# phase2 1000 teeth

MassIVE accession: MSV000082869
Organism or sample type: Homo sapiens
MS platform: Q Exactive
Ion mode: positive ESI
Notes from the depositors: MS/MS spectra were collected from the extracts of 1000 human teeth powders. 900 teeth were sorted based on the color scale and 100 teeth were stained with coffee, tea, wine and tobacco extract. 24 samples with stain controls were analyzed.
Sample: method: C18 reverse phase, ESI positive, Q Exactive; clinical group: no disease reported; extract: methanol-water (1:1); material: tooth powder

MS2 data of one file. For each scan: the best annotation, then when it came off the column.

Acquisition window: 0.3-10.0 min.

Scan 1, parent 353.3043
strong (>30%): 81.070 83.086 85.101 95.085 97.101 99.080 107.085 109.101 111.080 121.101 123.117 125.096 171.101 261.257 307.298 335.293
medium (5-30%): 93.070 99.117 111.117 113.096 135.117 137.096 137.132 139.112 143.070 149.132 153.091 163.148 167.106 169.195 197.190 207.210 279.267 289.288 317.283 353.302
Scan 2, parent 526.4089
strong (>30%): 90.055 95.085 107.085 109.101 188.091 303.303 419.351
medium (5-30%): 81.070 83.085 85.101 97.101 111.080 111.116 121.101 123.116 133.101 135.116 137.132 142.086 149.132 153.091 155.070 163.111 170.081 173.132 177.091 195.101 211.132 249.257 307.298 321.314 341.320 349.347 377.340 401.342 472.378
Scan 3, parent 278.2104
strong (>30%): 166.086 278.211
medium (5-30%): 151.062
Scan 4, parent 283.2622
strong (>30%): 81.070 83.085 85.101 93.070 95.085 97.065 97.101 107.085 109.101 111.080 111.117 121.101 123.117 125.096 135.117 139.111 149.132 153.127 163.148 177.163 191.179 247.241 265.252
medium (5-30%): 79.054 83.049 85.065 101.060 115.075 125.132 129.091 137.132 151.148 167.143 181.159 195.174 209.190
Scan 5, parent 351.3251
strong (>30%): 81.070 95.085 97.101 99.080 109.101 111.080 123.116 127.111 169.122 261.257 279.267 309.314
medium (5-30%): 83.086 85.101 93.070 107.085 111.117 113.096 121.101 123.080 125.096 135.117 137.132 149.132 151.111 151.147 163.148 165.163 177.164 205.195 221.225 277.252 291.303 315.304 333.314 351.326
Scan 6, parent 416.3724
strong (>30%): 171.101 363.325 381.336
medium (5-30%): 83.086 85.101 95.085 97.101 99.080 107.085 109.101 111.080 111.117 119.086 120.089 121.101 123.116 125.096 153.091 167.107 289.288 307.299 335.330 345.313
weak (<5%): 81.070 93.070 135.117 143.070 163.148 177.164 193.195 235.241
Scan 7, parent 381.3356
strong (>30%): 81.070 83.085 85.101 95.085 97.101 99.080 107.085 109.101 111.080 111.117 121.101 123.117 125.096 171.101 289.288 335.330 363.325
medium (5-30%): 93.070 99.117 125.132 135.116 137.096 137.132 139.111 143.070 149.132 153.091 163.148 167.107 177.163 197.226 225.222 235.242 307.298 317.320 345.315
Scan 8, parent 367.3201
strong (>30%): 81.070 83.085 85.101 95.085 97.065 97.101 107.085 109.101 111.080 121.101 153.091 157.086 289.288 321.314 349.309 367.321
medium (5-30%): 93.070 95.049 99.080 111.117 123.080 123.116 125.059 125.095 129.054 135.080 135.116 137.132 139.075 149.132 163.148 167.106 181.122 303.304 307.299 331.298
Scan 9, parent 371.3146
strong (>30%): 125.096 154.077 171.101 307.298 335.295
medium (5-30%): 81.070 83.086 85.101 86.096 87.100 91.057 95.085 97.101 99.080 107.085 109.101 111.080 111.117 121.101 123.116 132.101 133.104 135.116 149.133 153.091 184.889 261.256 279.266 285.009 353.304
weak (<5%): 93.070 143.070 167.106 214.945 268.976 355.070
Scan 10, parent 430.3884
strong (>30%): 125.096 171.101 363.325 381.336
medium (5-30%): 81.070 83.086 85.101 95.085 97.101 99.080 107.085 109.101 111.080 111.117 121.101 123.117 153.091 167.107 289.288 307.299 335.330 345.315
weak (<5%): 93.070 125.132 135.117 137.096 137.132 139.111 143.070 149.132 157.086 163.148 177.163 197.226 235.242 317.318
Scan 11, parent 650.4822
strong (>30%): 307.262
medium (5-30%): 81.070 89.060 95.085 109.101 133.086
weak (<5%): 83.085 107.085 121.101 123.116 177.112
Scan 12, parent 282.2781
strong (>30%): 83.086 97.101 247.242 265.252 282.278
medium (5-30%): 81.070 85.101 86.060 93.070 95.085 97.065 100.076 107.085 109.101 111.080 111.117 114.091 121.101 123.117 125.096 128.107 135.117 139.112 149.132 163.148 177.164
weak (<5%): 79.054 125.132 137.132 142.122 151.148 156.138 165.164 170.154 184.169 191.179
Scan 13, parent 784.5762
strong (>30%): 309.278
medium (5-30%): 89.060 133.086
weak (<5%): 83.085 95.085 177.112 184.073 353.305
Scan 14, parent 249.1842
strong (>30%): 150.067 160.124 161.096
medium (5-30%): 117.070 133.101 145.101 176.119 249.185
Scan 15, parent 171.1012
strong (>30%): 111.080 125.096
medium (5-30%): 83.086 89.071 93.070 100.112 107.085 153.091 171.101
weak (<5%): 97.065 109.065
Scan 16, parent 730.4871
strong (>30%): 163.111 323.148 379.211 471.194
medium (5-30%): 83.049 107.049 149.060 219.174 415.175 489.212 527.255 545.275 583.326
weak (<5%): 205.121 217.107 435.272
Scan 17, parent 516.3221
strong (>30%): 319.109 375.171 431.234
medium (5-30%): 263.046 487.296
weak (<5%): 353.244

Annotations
1 (353.3043): The ion is C22H41O3+. RT 6.6 min.
Peaks: 353.302 C22H41O3+ (precursor); 335.293 C22H39O2+ (loss of H2O); 317.283 C22H37O+ (loss of 2 H2O); 307.298 C21H39O+ (loss of CH2O2); 289.288 C21H37+ (loss of CH2O2 + H2O); 279.267 C19H35O+ (loss of C3H6O2); 261.257 C19H33+ (loss of C3H8O3); 207.210 C15H27+; 197.190 C13H25O+; 171.101 C9H15O3+; 169.195 C12H25+; 167.106 C10H15O2+; 163.148 C12H19+; 153.091 C9H13O2+; 149.132 C11H17+; 143.070 C7H11O3+; 139.112 C9H15O+; 137.132 C10H17+; 137.096 C9H13O+; 135.117 C10H15+; 125.096 C8H13O+; 123.117 C9H15+; 121.101 C9H13+; 113.096 C7H13O+; 111.117 C8H15+; 111.080 C7H11O+; 109.101 C8H13+; 107.085 C8H11+; 99.117 C7H15+; 99.080 C6H11O+; 97.101 C7H13+; 95.085 C7H11+; 93.070 C7H9+; 85.101 C6H13+; 83.086 C6H11+; 81.070 C6H9+
2 (526.4089): The ion is C30H56NO6+. RT 6.8 min.
Peaks: 472.378 C30H50NO3+ (loss of 3 H2O); 419.351 C27H47O3+; 401.342 C27H45O2+; 377.340 C25H45O2+; 349.347 C24H45O+; 321.314 C22H41O+; 307.298 C21H39O+; 303.303 C22H39+; 249.257 C18H33+; 211.132 C12H19O3+; 195.101 C11H15O3+; 188.091 C8H14NO4+; 177.091 C11H13O2+; 173.132 C13H17+; 170.081 C8H12NO3+; 163.111 C11H15O+; 155.070 C8H11O3+; 153.091 C9H13O2+; 149.132 C11H17+; 142.086 C7H12NO2+; 137.132 C10H17+; 135.116 C10H15+; 133.101 C10H13+; 123.116 C9H15+; 121.101 C9H13+; 111.116 C8H15+; 111.080 C7H11O+; 109.101 C8H13+; 107.085 C8H11+; 97.101 C7H13+; 95.085 C7H11+; 90.055 C3H8NO2+; 85.101 C6H13+; 83.085 C6H11+; 81.070 C6H9+
3 (278.2104): Neutral formula C17H27NO2 ([M+H]+); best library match 2-Ethylhexyl 4-(dimethylamino)benzoate, SMILES CCCCC(CC)COC(=O)c1ccc(N(C)C)cc1. The spectrum does not separate it from Terbucarb (CNC(=O)Oc1c(C(C)(C)C)cc(C)cc1C(C)(C)C). Compound class: Benzene and substituted derivatives. RT 6.3 min.
Peaks: 278.211 C17H28NO2+ (precursor); 166.086 C9H12NO2+; 151.062 C8H9NO2+•
4 (283.2622): The ion is C18H35O2+. RT 6.8 min.
Peaks: 265.252 C18H33O+ (loss of H2O); 247.241 C18H31+ (loss of 2 H2O); 209.190 C14H25O+ (loss of C4H10O); 195.174 C13H23O+ (loss of C5H12O); 181.159 C12H21O+; 167.143 C11H19O+; 153.127 C10H17O+; 151.148 C11H19+; 149.132 C11H17+; 139.111 C9H15O+; 137.132 C10H17+; 135.117 C10H15+; 129.091 C7H13O2+; 125.132 C9H17+; 125.096 C8H13O+; 123.117 C9H15+; 121.101 C9H13+; 115.075 C6H11O2+; 111.117 C8H15+; 111.080 C7H11O+; 109.101 C8H13+; 107.085 C8H11+; 101.060 C5H9O2+; 97.101 C7H13+; 97.065 C6H9O+; 95.085 C7H11+; 93.070 C7H9+; 85.101 C6H13+; 85.065 C5H9O+; 83.085 C6H11+; 83.049 C5H7O+; 81.070 C6H9+; 79.054 C6H7+
5 (351.3251): The ion is C23H43O2+. RT 7.1 min.
Peaks: 351.326 C23H43O2+ (precursor); 333.314 C23H41O+ (loss of H2O); 315.304 C23H39+ (loss of 2 H2O); 309.314 C21H41O+ (loss of C2H2O); 291.303 C21H39+ (loss of C2H4O2); 279.267 C19H35O+ (loss of C4H8O); 277.252 C19H33O+ (loss of C4H10O); 261.257 C19H33+ (loss of C4H10O2); 221.225 C16H29+; 205.195 C15H25+; 177.164 C13H21+; 169.122 C10H17O2+; 165.163 C12H21+; 163.148 C12H19+; 151.147 C11H19+; 151.111 C10H15O+; 149.132 C11H17+; 137.132 C10H17+; 135.117 C10H15+; 127.111 C8H15O+; 125.096 C8H13O+; 123.116 C9H15+; 123.080 C8H11O+; 121.101 C9H13+; 113.096 C7H13O+; 111.117 C8H15+; 111.080 C7H11O+; 109.101 C8H13+; 107.085 C8H11+; 99.080 C6H11O+; 97.101 C7H13+; 95.085 C7H11+; 93.070 C7H9+; 85.101 C6H13+; 83.086 C6H11+; 81.070 C6H9+
6 (416.3724): C24H50NO4+; most likely C24H46O4 as [M+NH4]+. No structure assigned. RT 7.1 min.
Peaks: 381.336 C24H45O3+ (loss of H2O + NH3); 363.325 C24H43O2+ (loss of 2 H2O + NH3); 345.313 C24H41O+ (loss of H9NO3); 335.330 C23H43O+ (loss of CH7NO3); 307.299 C21H39O+; 289.288 C21H37+; 171.101 C9H15O3+; 167.107 C10H15O2+; 153.091 C9H13O2+; 125.096 C8H13O+; 123.116 C9H15+; 121.101 C9H13+; 119.086 C9H11+; 111.117 C8H15+; 111.080 C7H11O+; 109.101 C8H13+; 107.085 C8H11+; 99.080 C6H11O+; 97.101 C7H13+; 95.085 C7H11+; 85.101 C6H13+; 83.086 C6H11+
7 (381.3356): The ion is C24H45O3+. RT 7.0 min.
Peaks: 363.325 C24H43O2+ (loss of H2O); 345.315 C24H41O+ (loss of 2 H2O); 335.330 C23H43O+ (loss of CH2O2); 317.320 C23H41+ (loss of CH2O2 + H2O); 307.298 C21H39O+ (loss of C3H6O2); 289.288 C21H37+ (loss of C3H8O3); 235.242 C17H31+; 225.222 C15H29O+; 197.226 C14H29+; 177.163 C13H21+; 171.101 C9H15O3+; 167.107 C10H15O2+; 163.148 C12H19+; 153.091 C9H13O2+; 149.132 C11H17+; 143.070 C7H11O3+; 139.111 C9H15O+; 137.132 C10H17+; 137.096 C9H13O+; 135.116 C10H15+; 125.132 C9H17+; 125.096 C8H13O+; 123.117 C9H15+; 121.101 C9H13+; 111.117 C8H15+; 111.080 C7H11O+; 109.101 C8H13+; 107.085 C8H11+; 99.117 C7H15+; 99.080 C6H11O+; 97.101 C7H13+; 95.085 C7H11+; 93.070 C7H9+; 85.101 C6H13+; 83.085 C6H11+; 81.070 C6H9+
8 (367.3201): The ion is C23H43O3+. RT 6.9 min.
Peaks: 367.321 C23H43O3+ (precursor); 349.309 C23H41O2+ (loss of H2O); 331.298 C23H39O+ (loss of 2 H2O); 321.314 C22H41O+ (loss of CH2O2); 307.299 C21H39O+ (loss of C2H4O2); 303.304 C22H39+ (loss of CH2O2 + H2O); 289.288 C21H37+ (loss of C2H6O3); 181.122 C11H17O2+; 167.106 C10H15O2+; 163.148 C12H19+; 157.086 C8H13O3+; 153.091 C9H13O2+; 149.132 C11H17+; 139.075 C8H11O2+; 137.132 C10H17+; 135.116 C10H15+; 135.080 C9H11O+; 129.054 C6H9O3+; 125.095 C8H13O+; 125.059 C7H9O2+; 123.116 C9H15+; 123.080 C8H11O+; 121.101 C9H13+; 111.117 C8H15+; 111.080 C7H11O+; 109.101 C8H13+; 107.085 C8H11+; 99.080 C6H11O+; 97.101 C7H13+; 97.065 C6H9O+; 95.085 C7H11+; 95.049 C6H7O+; 93.070 C7H9+; 85.101 C6H13+; 83.085 C6H11+; 81.070 C6H9+
9 (371.3146): Formula only (level 4): C22H42O4, [M+H]+. RT 6.6 min.
Peaks: 353.304 C22H41O3+ (loss of H2O); 335.295 C22H39O2+ (loss of 2 H2O); 307.298 C21H39O+ (loss of CH2O2 + H2O); 279.266 C19H35O+ (loss of C3H8O3); 261.256 C19H33+; 171.101 C9H15O3+; 167.106 C10H15O2+; 153.091 C9H13O2+; 149.133 C11H17+; 143.070 C7H11O3+; 135.116 C10H15+; 125.096 C8H13O+; 123.116 C9H15+; 121.101 C9H13+; 111.117 C8H15+; 111.080 C7H11O+; 109.101 C8H13+; 107.085 C8H11+; 99.080 C6H11O+; 97.101 C7H13+; 95.085 C7H11+; 93.070 C7H9+; 85.101 C6H13+; 83.086 C6H11+; 81.070 C6H9+
10 (430.3884): C25H52NO4+; most likely C25H48O4 as [M+NH4]+. No structure assigned. RT 7.1 min.
Peaks: 381.336 C24H45O3+ (loss of CH7NO); 363.325 C24H43O2+ (loss of CH9NO2); 345.315 C24H41O+ (loss of CH11NO3); 335.330 C23H43O+ (loss of C2H9NO3); 317.318 C23H41+; 171.101 C9H15O3+; 167.107 C10H15O2+; 153.091 C9H13O2+; 135.117 C10H15+; 125.096 C8H13O+; 123.117 C9H15+; 121.101 C9H13+; 111.117 C8H15+; 111.080 C7H11O+; 109.101 C8H13+; 107.085 C8H11+; 99.080 C6H11O+; 97.101 C7H13+; 95.085 C7H11+; 85.101 C6H13+; 83.086 C6H11+; 81.070 C6H9+
11 (650.4822): C34H68NO10+; most likely C34H64O10 as [M+NH4]+. No structure assigned. Class: Fatty Acyls. RT 6.4 min.
Possible structures for C34H64O10 [M+NH4]+ (probability): CCCCCC=CCC=CCCCCCCCC(=O)OCCOCCOCCOCCOCCOCCOCCOCCO (in silico) 19%; none of these 81%
Peaks: 307.262 C20H35O2+; 109.101 C8H13+; 95.085 C7H11+; 81.070 C6H9+
12 (282.2781): C18H35NO, seen as [M+H]+: FA 18:1 amide. The chain is known only by its carbons and double bonds. Belongs to fatty acid amide. RT 6.3 min.
Peaks: 282.278 C18H36NO+ (precursor); 265.252 C18H33O+ (loss of NH3); 247.242 C18H31+ (loss of H2O + NH3); 184.169 C11H22NO+ (loss of C7H14); 170.154 C10H20NO+; 165.164 C12H21+; 156.138 C9H18NO+; 151.148 C11H19+; 149.132 C11H17+; 142.122 C8H16NO+; 139.112 C9H15O+; 137.132 C10H17+; 135.117 C10H15+; 128.107 C7H14NO+; 125.132 C9H17+; 125.096 C8H13O+; 123.117 C9H15+; 121.101 C9H13+; 114.091 C6H12NO+; 111.117 C8H15+; 111.080 C7H11O+; 109.101 C8H13+; 107.085 C8H11+; 100.076 C5H10NO+; 97.101 C7H13+; 97.065 C6H9O+; 95.085 C7H11+; 93.070 C7H9+; 86.060 C4H8NO+; 85.101 C6H13+; 83.086 C6H11+; 81.070 C6H9+
13 (784.5762): C40H82NO13+; most likely C40H78O13 as [M+NH4]+. No structure assigned. RT 6.7 min.
Possible structures for C40H78O13 [M+NH4]+ (probability): CCCCCCCCC=CCCCCCCCC(=O)OCCOCCOCCOCCOCCOCCOCCOCCOCCOCCOCCO (in silico) 20%; none of these 80%
Peaks: 309.278 C20H37O2+; 133.086 C6H13O3+; 89.060 C4H9O2+
14 (249.1842): The ion is C16H25O2+. May be an in-source fragment. RT 7.0 min.
Peaks: 249.185 C16H25O2+ (precursor); 176.119 C12H16O+•; 161.096 C11H13O+ (loss of C5H12O); 160.124 C12H16+•; 150.067 C9H10O2+•; 145.101 C11H13+; 133.101 C10H13+; 117.070 C9H9+
15 (171.1012): The ion is C9H15O3+. RT 7.1 min.
Peaks: 171.101 C9H15O3+ (precursor); 153.091 C9H13O2+ (loss of H2O); 125.096 C8H13O+ (loss of CH2O2); 111.080 C7H11O+ (loss of C2H4O2); 107.085 C8H11+ (loss of CH2O2 + H2O); 93.070 C7H9+ (loss of C2H6O3); 83.086 C6H11+ (loss of C3H4O3)
16 (730.4871): C42H68NO9+; most likely C42H64O9 as [M+NH4]+. No structure assigned. Class: Benzene and substituted derivatives. RT 6.9 min.
Possible structures for C42H64O9 [M+NH4]+ (probability): CCC(=O)OCC(CO)(COC(=O)CCc1cc(C(C)(C)C)c(O)c(C(C)(C)C)c1)COC(=O)CCc1cc(C(C)(C)C)c(O)c(C(C)(C)C)c1 (in silico) 12%; CC(C)(C)c1cc(CCC(=O)OCC(CO)(COCC2CO2)COC(=O)CCc2cc(C(C)(C)C)c(O)c(C(C)(C)C)c2)cc(C(C)(C)C)c1O (in silico) 8%; none of these 80%
Peaks: 545.275 C30H41O9+; 489.212 C26H33O9+; 415.175 C23H27O7+; 379.211 C21H31O6+; 323.148 C17H23O6+; 219.174 C15H23O+; 217.107 C10H17O5+; 205.121 C13H17O2+; 163.111 C11H15O+; 149.060 C9H9O2+; 107.049 C7H7O+; 83.049 C5H7O+
17 (516.3221): The ion is C30H47NO4P+. Another ion of the same compound would help confirm this. RT 6.4 min.
Peaks: 487.296 C29H44O4P+ (loss of CH3N); 431.234 C25H36O4P+ (loss of C5H11N); 375.171 C21H28O4P+; 319.109 C17H20O4P+; 263.046 C13H12O4P+
